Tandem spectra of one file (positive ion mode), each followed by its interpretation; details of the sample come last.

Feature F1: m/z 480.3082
weak [≤ 10 %]: 52.9600 62.0607 [C2H8NO+] 154.1412 253.2072. strong [30–70 %]: 80.9481 82.9451. very strong [> 70 %]: 339.2892 [C21H39O3+].
Annotation: Fragments are those of a lysophosphatidylethanolamine. Mass fits LPE 18:1, C23H46NO7P, as [M+H]+. Eluted at 6.7 min.

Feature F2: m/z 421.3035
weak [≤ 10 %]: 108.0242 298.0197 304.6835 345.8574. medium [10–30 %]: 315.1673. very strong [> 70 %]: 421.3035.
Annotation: Unassigned. Eluted at 4.6 min.

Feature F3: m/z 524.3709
weak [≤ 10 %]: 208.8728 524.3719 [precursor]. medium [10–30 %]: 86.0965 [C5H12N+]. very strong [> 70 %]: 104.1068 [C5H14NO+] 184.0735 [C5H15NO4P+].
Annotation: The ion is C26H55NO7P+. (p = 1.00). Eluted at 7.0 min.

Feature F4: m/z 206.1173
weak [≤ 10 %]: 115.9644 124.0867 161.0964 [C11H13O+]. medium [10–30 %]: 123.0441 [C7H7O2+] 149.0596 [C9H9O2+] 165.0911 [C10H13O2+] 165.1132 189.0907 [C12H13O2+]. strong [30–70 %]: 58.0656 [C3H8N+]. very strong [> 70 %]: 206.1175 [precursor].
Annotation: The ion is C12H16NO2+. (p = 0.99). Eluted at 11.8 min.

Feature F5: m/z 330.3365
weak [≤ 10 %]: 57.0703 [C4H9+] 102.0915 106.0862 124.9673 128.0082 133.8716 139.8542 312.3261 [C20H42NO+]. medium [10–30 %]: 88.0756. very strong [> 70 %]: 330.3365 [precursor].
Annotation: The ion is C20H44NO2+. (p = 1.00). Eluted at 6.5 min.

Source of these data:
Organism: Rattus
MS platform: Q Exactive
Preparation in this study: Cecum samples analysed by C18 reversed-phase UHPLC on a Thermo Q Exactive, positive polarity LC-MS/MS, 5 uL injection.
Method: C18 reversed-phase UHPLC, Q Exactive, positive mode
Material: cecum
Study: SEED - Rat Cecum
Tags: SEED, CMI, rat, cecum
